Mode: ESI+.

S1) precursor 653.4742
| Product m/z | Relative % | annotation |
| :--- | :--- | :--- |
| 653.4778 | 34 | precursor |
| 441.3714 | 90 | C30H49O2+ |
| 407.3672 | 50 | C30H47+ |
| 325.2899 | 54 |  |
| 213.1106 | 74 | C11H17O4+ |
| 203.1770 | 50 | C15H23+ |
| 195.0996 | 100 | C11H15O3+ |
| 191.1792 | 28 | C14H23+ |
| 177.0563 | 31 |  |
| 109.0997 | 25 | C8H13+ |
Call: Ion formula C41H65O6+; adduct and structure open. Estimated probability 0.93. tR 15.3 min.

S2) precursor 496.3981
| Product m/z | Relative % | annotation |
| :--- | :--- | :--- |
| 479.3742 | 20 |  |
| 461.3635 | 15 |  |
| 419.3523 | 69 | C27H47O3+ (loss of C2H7NO2) |
| 353.3416 | 79 | C23H45O2+ |
| 336.3326 | 13 |  |
| 335.3305 | 100 | C23H43O+ |
| 317.3199 | 80 | C23H41+ |
| 177.1650 | 13 |  |
| 163.1481 | 16 | C12H19+ |
| 155.0695 | 51 | C8H11O3+ |
Call: Ion formula C29H54NO5+; adduct and structure open. Estimated probability 0.99. tR 15.3 min.

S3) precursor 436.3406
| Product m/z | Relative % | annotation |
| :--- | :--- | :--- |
| 420.3233 | 16 | C26H44O4+• |
| 419.3135 | 74 | C26H43O4+ (loss of NH3) |
| 293.1746 | 31 | C17H25O4+ |
| 276.1659 | 14 |  |
| 275.1666 | 61 |  |
| 179.1120 | 12 |  |
| 149.0229 | 100 | C8H5O3+ |
| 127.1481 | 95 | C9H19+ |
| 85.1010 | 62 | C6H13+ |
| 71.0870 | 24 |  |
Call: Ion formula C26H46NO4+; adduct and structure open. Estimated probability 0.99. tR 15.4 min.
Structure candidates for C26H42O4 [M+NH4]+, most likely first: Bis(3,5,5-trimethylhexyl) phthalate, CC(CCOC(=O)c1ccccc1C(=O)OCCC(C)CC(C)(C)C)CC(C)(C)C, p=40% | Diisononyl phthalate, CC(C)CCCCCCOC(=O)c1ccccc1C(=O)OCCCCCCC(C)C, p=12% | none of these, p=48%

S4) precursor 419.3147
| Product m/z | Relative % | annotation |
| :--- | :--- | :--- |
| 419.3134 | 8 | precursor |
| 293.1735 | 11 | C17H25O4+ |
| 275.1638 | 16 | C17H23O3+ |
| 167.0331 | 9 | C8H7O4+ |
| 150.0271 | 5 |  |
| 149.0235 | 100 | C8H5O3+ |
| 127.1485 | 30 | C9H19+ |
| 85.1011 | 30 | C6H13+ |
| 71.0862 | 13 |  |
Call: Ion formula C26H43O4+; adduct and structure open. Estimated probability 0.99. tR 15.6 min.

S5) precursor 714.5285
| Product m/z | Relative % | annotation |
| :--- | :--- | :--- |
| 288.2375 | 13 |  |
| 287.2352 | 100 | C20H31O+ |
| 271.2396 | 38 | C20H31+ |
| 269.2241 | 18 | C20H29+ |
| 259.2414 | 38 | C19H31+ |
| 189.1635 | 5 | C14H21+ |
| 175.1490 | 5 |  |
| 163.1463 | 5 | C12H19+ |
| 149.1314 | 5 |  |
| 121.1019 | 4 |  |
Call: Ion C43H72NO7+, likely [M+NH4]+ of C43H68O7; structure open. Estimated probability 0.98. tR 15.7 min.

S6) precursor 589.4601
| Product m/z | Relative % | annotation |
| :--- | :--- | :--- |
| 589.4612 | 71 | precursor |
| 571.5145 | 21 |  |
| 422.3496 | 33 |  |
| 421.3438 | 100 | C30H45O+ |
| 403.3348 | 23 | C30H43+ |
| 389.3516 | 47 |  |
| 320.2926 | 20 |  |
| 151.1108 | 23 | C10H15O+ |
| 128.1060 | 18 |  |
| 109.0999 | 26 | C8H13+ |
Call: Ion formula C40H61O3+; adduct and structure open. Estimated probability 0.96. tR 15.9 min.

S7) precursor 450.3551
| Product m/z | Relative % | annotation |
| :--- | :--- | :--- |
| 433.3228 | 55 |  |
| 289.1753 | 26 |  |
| 275.1609 | 37 |  |
| 149.0229 | 100 | C8H5O3+ |
| 141.1629 | 34 | C10H21+ |
| 127.1480 | 34 | C9H19+ |
| 105.0693 | 14 | C8H9+ |
| 99.1154 | 26 | C7H15+ |
| 85.1001 | 47 | C6H13+ |
| 71.0875 | 16 |  |
Call: Ion formula C27H48NO4+; adduct and structure open. Estimated probability 0.98. tR 16.0 min.
Structure candidates for C27H44O4 [M+NH4]+, most likely first: 2-O-decyl 1-O-nonyl benzene-1,2-dicarboxylate, CCCCCCCCCCOC(=O)c1ccccc1C(=O)OCCCCCCCCC, p=10% | 1-O-decyl 2-O-(7-methyloctyl) benzene-1,2-dicarboxylate, CCCCCCCCCCOC(=O)c1ccccc1C(=O)OCCCCCCC(C)C, p=3% | none of these, p=87%

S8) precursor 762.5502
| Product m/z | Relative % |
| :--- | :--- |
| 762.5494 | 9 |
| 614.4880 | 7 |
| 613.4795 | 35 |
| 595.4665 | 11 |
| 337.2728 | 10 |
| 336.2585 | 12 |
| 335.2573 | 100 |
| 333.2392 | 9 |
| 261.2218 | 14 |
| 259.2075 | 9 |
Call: Not annotated. tR 16.3 min.

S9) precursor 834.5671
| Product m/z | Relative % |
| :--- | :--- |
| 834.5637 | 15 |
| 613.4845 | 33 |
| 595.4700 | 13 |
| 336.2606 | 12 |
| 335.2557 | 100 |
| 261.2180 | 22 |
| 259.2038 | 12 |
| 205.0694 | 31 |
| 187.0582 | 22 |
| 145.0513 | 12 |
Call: No confident match or formula. tR 16.4 min.

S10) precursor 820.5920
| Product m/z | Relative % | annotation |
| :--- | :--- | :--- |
| 642.5137 | 19 |  |
| 641.5114 | 87 | C41H69O5+ |
| 623.5034 | 25 |  |
| 364.2917 | 13 |  |
| 363.2892 | 93 | C23H39O3+ |
| 361.2735 | 13 | C23H37O3+ |
| 336.2608 | 13 |  |
| 335.2565 | 100 | C21H35O3+ |
| 289.2520 | 16 | C20H33O+ |
| 261.2205 | 19 | C18H29O+ |
Call: MGDG 18:3_20:3, C47H78O10, [M+NH4]+; monogalactosyldiacylglycerol by its class-specific fragments. Double-bond positions are not determined. tR 16.6 min.

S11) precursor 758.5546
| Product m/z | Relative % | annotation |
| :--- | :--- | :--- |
| 332.2654 | 5 |  |
| 331.2626 | 37 | C22H35O2+ |
| 272.2444 | 12 |  |
| 271.2417 | 100 | C20H31+ |
| 215.1785 | 7 | C16H23+ |
| 203.1790 | 7 | C15H23+ |
| 175.1476 | 7 | C13H19+ |
| 163.1471 | 5 | C12H19+ |
| 149.1323 | 6 |  |
| 147.1160 | 7 | C11H15+ |
Call: Ion C45H76NO8+, likely [M+NH4]+ of C45H72O8; structure open. Estimated probability 0.98. tR 16.6 min.

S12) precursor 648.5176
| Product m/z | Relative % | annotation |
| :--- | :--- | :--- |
| 614.4841 | 18 |  |
| 613.4784 | 100 | C39H65O5+ (loss of H2O + NH3) |
| 353.2660 | 18 | C21H37O4+ |
| 351.2516 | 41 | C21H35O4+ |
| 337.2750 | 82 | C24H35N+• |
| 335.2555 | 51 | C21H35O3+ |
| 279.2312 | 12 | C18H31O2+ |
| 277.2131 | 42 | C18H29O2+ |
| 179.1416 | 34 | C12H19O+ |
| 135.1167 | 12 | C10H15+ |
Call: Ion formula C39H70NO6+; adduct and structure open. Estimated probability 0.96. tR 16.7 min.

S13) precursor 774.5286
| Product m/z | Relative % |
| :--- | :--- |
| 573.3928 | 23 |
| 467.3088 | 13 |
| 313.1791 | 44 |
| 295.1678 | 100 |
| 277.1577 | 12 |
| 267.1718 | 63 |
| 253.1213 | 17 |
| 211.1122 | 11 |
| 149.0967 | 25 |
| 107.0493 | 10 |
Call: Not annotated. tR 16.7 min.

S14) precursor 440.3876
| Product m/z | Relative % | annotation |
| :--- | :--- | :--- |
| 440.3881 | 15 | precursor |
| 424.3639 | 23 |  |
| 423.3607 | 100 | C30H47O+ (loss of NH3) |
| 405.3499 | 27 | C30H45+ (loss of H2O + NH3) |
| 338.2901 | 10 |  |
| 337.2876 | 58 | C25H37+ |
| 243.1728 | 12 | C17H23O+ |
| 217.1585 | 11 | C15H21O+ |
| 203.1427 | 19 | C14H19O+ |
| 173.1331 | 11 |  |
Call: Ion C30H50NO+, likely [M+NH4]+ of C30H46O; structure open. Estimated probability 0.94. tR 16.8 min.

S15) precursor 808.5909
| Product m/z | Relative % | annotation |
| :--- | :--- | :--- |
| 630.5145 | 24 |  |
| 629.5120 | 89 | C40H69O5+ |
| 611.5004 | 27 | C40H67O4+ |
| 352.2928 | 9 |  |
| 351.2882 | 97 | C22H39O3+ |
| 349.2782 | 9 |  |
| 337.2755 | 14 | C24H35N+• |
| 336.2558 | 14 |  |
| 335.2570 | 100 | C21H35O3+ |
| 261.2207 | 20 | C18H29O+ |
Call: [M+NH4]+ of MGDG 18:3_19:2, C46H78O10 (rule-based lipid annotation). tR 16.9 min.

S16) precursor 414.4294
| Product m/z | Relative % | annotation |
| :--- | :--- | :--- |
| 398.4052 | 9 |  |
| 397.4028 | 44 | C26H53O2+ (loss of NH3) |
| 380.3935 | 20 |  |
| 379.3923 | 100 | C26H51O+ (loss of H2O + NH3) |
| 295.2984 | 8 |  |
| 109.1021 | 6 |  |
| 97.1003 | 3 |  |
| 95.0859 | 7 | C7H11+ |
| 85.0992 | 3 |  |
| 81.0716 | 3 |  |
Call: Ion C26H56NO2+, likely [M+NH4]+ of C26H52O2; structure open. Estimated probability 0.99. tR 16.9 min.

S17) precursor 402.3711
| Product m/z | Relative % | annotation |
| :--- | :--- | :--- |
| 386.3477 | 18 |  |
| 385.3455 | 100 | C27H45O+ (loss of NH3) |
| 368.3381 | 12 |  |
| 367.3346 | 57 | C27H43+ (loss of H2O + NH3) |
| 221.1905 | 14 |  |
| 217.1939 | 23 | C16H25+ |
| 203.1767 | 14 |  |
| 177.1641 | 24 |  |
| 163.1474 | 20 | C12H19+ |
| 149.1307 | 14 |  |
Call: Ion formula C27H48NO+; adduct and structure open. Estimated probability 1.00. tR 16.9 min.

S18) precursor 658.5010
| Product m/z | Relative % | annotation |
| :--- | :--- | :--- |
| 442.3750 | 24 |  |
| 441.3726 | 100 | C30H49O2+ |
| 407.3672 | 19 | C30H47+ |
| 217.1957 | 20 |  |
| 203.1797 | 31 |  |
| 189.1635 | 18 | C14H21+ |
| 161.1319 | 20 |  |
| 149.1314 | 18 |  |
| 135.1162 | 21 | C10H15+ |
| 109.1009 | 19 | C8H13+ |
Call: Ion C40H68NO6+, likely [M+NH4]+ of C40H64O6; structure open. Estimated probability 0.94. tR 16.9 min.

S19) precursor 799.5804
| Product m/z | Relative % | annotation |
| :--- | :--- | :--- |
| 799.5761 | 100 | precursor |
| 489.3651 | 6 | C29H49N2O4+ |
| 348.1361 | 6 | C25H18NO+ |
| 237.1727 | 6 |  |
| 197.1255 | 7 |  |
| 189.1619 | 7 | C14H21+ |
| 171.1129 | 7 | C8H15N2O2+ |
| 159.1006 | 11 | C8H15O3+ |
| 117.0872 | 8 |  |
| 109.1010 | 8 | C8H13+ |
Call: Ion formula C47H79N2O8+; adduct and structure open. This ion alone may not settle the call. Estimated probability 0.94. tR 16.9 min.

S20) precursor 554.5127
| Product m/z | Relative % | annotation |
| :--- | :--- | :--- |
| 554.5099 | 82 | precursor |
| 537.5049 | 26 |  |
| 536.5026 | 100 | C34H66NO3+ (loss of H2O) |
| 518.4935 | 9 | C34H64NO2+ (loss of 2 H2O) |
| 300.2934 | 6 |  |
| 282.2758 | 15 | C18H36NO+ |
| 272.2582 | 11 | C16H34NO2+ |
| 264.2682 | 4 | C18H34N+ |
| 135.1184 | 7 |  |
| 121.1023 | 5 |  |
Call: Ion C34H68NO4+, likely [M+H]+ of C34H67NO4; structure open. Estimated probability 0.95. tR 17.0 min.

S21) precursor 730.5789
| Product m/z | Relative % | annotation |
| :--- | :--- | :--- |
| 695.5425 | 31 | C41H75O8+ (loss of H2O + NH3) |
| 659.5236 | 14 | C41H71O6+ (loss of H9NO3) |
| 553.4455 | 34 | C33H61O6+ |
| 551.4285 | 43 |  |
| 457.3177 | 20 |  |
| 315.2137 | 41 | C17H31O5+ |
| 313.2713 | 100 | C19H37O3+ |
| 313.1997 | 60 | C17H29O5+ |
| 241.1790 | 11 | C14H25O3+ |
| 171.1372 | 15 | C10H19O2+ |
Call: Ion C41H80NO9+, likely [M+NH4]+ of C41H76O9; structure open. Estimated probability 0.94. tR 17.0 min.

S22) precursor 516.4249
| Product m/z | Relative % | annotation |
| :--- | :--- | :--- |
| 516.4270 | 10 | precursor |
| 356.2859 | 14 |  |
| 355.2834 | 100 | C21H39O4+ |
| 328.2564 | 5 |  |
| 327.2514 | 56 | C19H35O4+ |
| 127.1103 | 9 | C8H15O+ |
Call: Ion C29H58NO6+, likely [M+NH4]+ of C29H54O6; structure open. Estimated probability 0.99. tR 17.2 min.

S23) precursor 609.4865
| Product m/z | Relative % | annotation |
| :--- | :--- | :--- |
| 441.3703 | 24 | C30H49O2+ |
| 424.3669 | 12 |  |
| 423.3607 | 100 | C30H47O+ |
| 269.2253 | 19 | C20H29+ |
| 233.1883 | 24 | C16H25O+ |
| 203.1772 | 36 | C15H23+ |
| 201.1612 | 15 |  |
| 191.1784 | 17 | C14H23+ |
| 149.1309 | 16 |  |
| 135.1143 | 13 |  |
Call: Ion formula C40H65O4+; adduct and structure open. Estimated probability 0.99. tR 17.2 min.

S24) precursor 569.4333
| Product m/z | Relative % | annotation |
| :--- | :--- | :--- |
| 569.4332 | 22 | precursor |
| 221.1533 | 13 | C14H21O2+ |
| 203.1782 | 19 | C15H23+ |
| 177.1629 | 22 | C13H21+ |
| 157.1003 | 10 | C12H13+ |
| 147.1161 | 11 | C11H15+ |
| 127.1109 | 31 | C8H15O+ |
| 121.0998 | 10 |  |
| 119.0846 | 13 | C9H11+ |
| 109.1006 | 100 | C8H13+ |
Call: Ion C40H57O2+, likely [M+H]+ of C40H56O2; structure open. Estimated probability 0.92. tR 17.3 min.
Structure candidates for C40H56O2 [M+H]+, most likely first: Zeaxanthin, CC(C=CC=C(C)C=CC1=C(C)CC(O)CC1(C)C)=CC=CC=C(C)C=CC=C(C)C=CC1=C(C)CC(O)CC1(C)C, p=30% | CC(C=CC=C(C)C=CC1=C(C)CCCC1(C)C)=CC=CC=C(C)C=CC=C(C)C1=CC2C(C)(C)CC(O)CC2(C)O1, p=5% | Cryptocapsin, CC(C=CC=C(C)C=CC(=O)C1(C)CC(O)CC1(C)C)=CC=CC=C(C)C=CC=C(C)C=CC1=C(C)CCCC1(C)C, p=4% | none of these, p=61%

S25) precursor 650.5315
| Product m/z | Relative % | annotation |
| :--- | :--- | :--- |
| 616.5006 | 11 | C39H68O5+• |
| 615.4937 | 50 | C39H67O5+ (loss of H2O + NH3) |
| 353.2671 | 51 | C21H37O4+ |
| 339.2903 | 15 | C24H37N+• |
| 338.2793 | 11 |  |
| 337.2727 | 100 | C21H37O3+ |
| 335.2592 | 16 | C24H33N+• |
| 279.2322 | 32 |  |
| 277.2159 | 10 | C18H29O2+ |
| 165.1250 | 15 |  |
Call: Ion C39H72NO6+, likely [M+NH4]+ of C39H68O6; structure open. Estimated probability 0.96. tR 17.3 min.

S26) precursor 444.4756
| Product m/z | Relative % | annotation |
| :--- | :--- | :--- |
| 426.3810 | 15 |  |
| 410.4407 | 19 |  |
| 409.4392 | 100 | C28H57O+ (loss of H2O + NH3) |
| 167.1802 | 13 |  |
| 153.1634 | 16 | C11H21+ |
| 139.1483 | 19 | C10H19+ |
| 125.1314 | 30 | C9H17+ |
| 111.1163 | 35 | C8H15+ |
| 97.1005 | 41 | C7H13+ |
| 83.0854 | 20 | C6H11+ |
Call: Ion C28H62NO2+, likely [M+NH4]+ of C28H58O2; structure open. Likely class: Fatty Acyls. Estimated probability 0.93. tR 17.3 min.

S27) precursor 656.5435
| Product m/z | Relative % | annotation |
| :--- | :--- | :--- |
| 605.5107 | 15 |  |
| 587.5005 | 16 |  |
| 521.4167 | 76 |  |
| 481.3912 | 49 |  |
| 351.2547 | 13 | C24H33NO+• |
| 335.2568 | 58 | C21H35O3+ |
| 327.2899 | 100 | C23H37N+• |
| 277.2177 | 15 |  |
| 261.2211 | 46 | C18H29O+ |
| 95.0857 | 13 | C7H11+ |
Call: Ion formula C38H74NO7+; adduct and structure open. Estimated probability 0.94. tR 17.4 min.

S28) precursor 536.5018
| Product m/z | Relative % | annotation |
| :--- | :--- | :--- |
| 519.4967 | 23 |  |
| 518.4929 | 90 | C34H64NO2+ (loss of H2O) |
| 501.4834 | 3 |  |
| 500.4814 | 14 | C34H62NO+ (loss of 2 H2O) |
| 488.4827 | 3 |  |
| 280.2632 | 16 | C18H34NO+ |
| 264.2662 | 4 |  |
| 263.2549 | 12 |  |
| 262.2530 | 100 | C18H32N+ |
| 250.2540 | 4 |  |
Call: Ion formula C34H66NO3+; adduct and structure open. Likely class: Sphingolipids. Estimated probability 1.00. tR 17.4 min.

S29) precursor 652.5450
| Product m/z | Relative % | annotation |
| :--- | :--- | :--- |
| 618.5118 | 14 |  |
| 617.5079 | 72 | C39H69O5+ (loss of H2O + NH3) |
| 599.5054 | 14 |  |
| 341.3036 | 100 | C21H41O3+ |
| 333.2405 | 71 | C21H33O3+ |
| 277.1794 | 27 | C17H25O3+ |
| 259.2049 | 95 | C18H27O+ |
| 241.1930 | 21 | C18H25+ |
| 161.1315 | 13 |  |
| 147.1138 | 17 |  |
Call: Best ion formula, uncertain: C39H74NO6+. tR 17.5 min.

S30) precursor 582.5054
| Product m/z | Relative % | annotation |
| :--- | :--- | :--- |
| 548.4741 | 10 |  |
| 547.4702 | 61 | C35H63O4+ (loss of H2O + NH3) |
| 529.4561 | 7 | C35H61O3+ (loss of 2 H2O + NH3) |
| 520.4773 | 25 |  |
| 519.4744 | 100 | C34H63O3+ (loss of CH5NO2) |
| 463.4123 | 24 | C30H55O3+ |
| 295.1932 | 7 |  |
| 277.1782 | 27 | C17H25O3+ |
| 249.1816 | 20 |  |
| 165.1276 | 12 |  |
Call: Ion C35H68NO5+, likely [M+NH4]+ of C35H64O5; structure open. Estimated probability 0.94. tR 17.6 min.

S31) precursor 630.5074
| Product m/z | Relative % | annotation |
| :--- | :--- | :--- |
| 613.4767 | 11 | C39H65O5+ (loss of NH3) |
| 595.4692 | 13 | C39H63O4+ (loss of H2O + NH3) |
| 576.5009 | 15 |  |
| 338.2745 | 12 |  |
| 337.2713 | 15 | C21H37O3+ |
| 336.2606 | 13 |  |
| 335.2567 | 100 | C21H35O3+ |
| 314.2747 | 16 |  |
| 313.2731 | 15 | C19H37O3+ |
| 261.2203 | 15 | C18H29O+ |
Call: Fragments are those of a diacylglycerol. Mass fits DG 18:3_18:3, C39H64O5, as [M+NH4]+. Double-bond positions are not determined. tR 17.7 min.

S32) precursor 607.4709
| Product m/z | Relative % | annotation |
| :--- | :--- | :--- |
| 607.4702 | 49 | precursor |
| 441.3712 | 85 | C30H49O2+ |
| 407.3657 | 26 | C30H47+ |
| 217.1936 | 22 | C16H25+ |
| 203.1782 | 100 | C15H23+ |
| 191.1784 | 37 | C14H23+ |
| 189.1618 | 44 | C14H21+ |
| 163.1466 | 32 | C12H19+ |
| 161.1313 | 24 |  |
| 149.1322 | 23 |  |
Call: Ion formula C40H63O4+; adduct and structure open. Likely class: Prenol lipids. Estimated probability 1.00. tR 17.8 min.

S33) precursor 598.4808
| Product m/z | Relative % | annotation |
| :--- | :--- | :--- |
| 441.3706 | 41 | C30H49O2+ |
| 408.3705 | 20 |  |
| 407.3661 | 100 | C30H47+ |
| 325.2879 | 31 | C24H37+ |
| 229.1936 | 23 | C17H25+ |
| 203.1787 | 58 | C15H23+ |
| 175.1468 | 16 | C13H19+ |
| 149.1319 | 19 |  |
| 147.1150 | 19 | C11H15+ |
| 109.1002 | 21 | C8H13+ |
Call: Ion C38H64NO4+, likely [M+NH4]+ of C38H60O4; structure open. Estimated probability 0.92. tR 17.8 min.

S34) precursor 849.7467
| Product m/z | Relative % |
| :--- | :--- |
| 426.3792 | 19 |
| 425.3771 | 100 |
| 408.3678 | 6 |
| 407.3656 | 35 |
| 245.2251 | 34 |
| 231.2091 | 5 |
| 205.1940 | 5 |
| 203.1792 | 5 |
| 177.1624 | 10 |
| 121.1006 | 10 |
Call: No annotation. tR 17.9 min.

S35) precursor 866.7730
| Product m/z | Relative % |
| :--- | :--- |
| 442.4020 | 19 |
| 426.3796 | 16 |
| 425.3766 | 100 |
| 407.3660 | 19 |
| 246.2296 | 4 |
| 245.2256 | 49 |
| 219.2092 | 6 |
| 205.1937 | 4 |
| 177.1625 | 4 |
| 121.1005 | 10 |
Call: Unknown. tR 17.9 min.

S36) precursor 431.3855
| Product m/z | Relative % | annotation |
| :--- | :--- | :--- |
| 431.3851 | 56 | precursor |
| 166.0932 | 10 |  |
| 165.0900 | 100 | C10H13O2+ |
| 164.0818 | 4 |  |
| 125.1309 | 4 | C9H17+ |
| 111.1165 | 7 | C8H15+ |
| 97.1007 | 5 | C7H13+ |
| 83.0859 | 3 | C6H11+ |
Call: Neutral formula C29H50O2 ([M+H]+); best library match alpha-Tocopherol, SMILES C(CCC1(C)CCc2c(C)c(O)c(C)c(C)c2O1)C(C)CCCC(C)CCCC(C)C. The spectrum does not place double bonds or branches. tR 17.9 min.

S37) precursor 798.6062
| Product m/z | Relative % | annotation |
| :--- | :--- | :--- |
| 620.5278 | 6 |  |
| 619.5255 | 28 | C39H71O5+ |
| 602.5162 | 14 |  |
| 601.5164 | 56 | C39H69O4+ |
| 340.2899 | 14 |  |
| 339.2880 | 100 | C21H39O3+ |
| 338.2751 | 12 |  |
| 337.2726 | 98 | C21H37O3+ |
| 263.2346 | 9 | C18H31O+ |
| 245.2253 | 3 |  |
Call: Fragments are those of a monogalactosyldiacylglycerol. Mass fits MGDG 18:1_18:2, C45H80O10, as [M+NH4]+. tR 17.9 min.

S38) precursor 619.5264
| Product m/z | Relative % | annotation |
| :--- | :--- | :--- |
| 601.5228 | 17 |  |
| 341.3025 | 100 | C21H41O3+ |
| 335.2573 | 100 | C21H35O3+ |
| 261.2209 | 53 | C18H29O+ |
| 243.2081 | 23 | C18H27+ |
| 165.1268 | 28 | C11H17O+ |
| 145.0987 | 13 |  |
| 123.1159 | 15 | C9H15+ |
| 109.1011 | 13 | C8H13+ |
| 95.0849 | 11 | C7H11+ |
Call: Ion C39H71O5+, likely [M+H]+ of C39H70O5; structure open. Likely class: Glycerolipids. Estimated probability 0.94. tR 18.1 min.

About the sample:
Organism or sample type: Euphorbia lathyris
Mass spectrometer: Maxis II q-TOF
Preparation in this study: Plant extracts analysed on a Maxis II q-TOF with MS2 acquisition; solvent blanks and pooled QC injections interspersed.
Dataset: Various plant parts
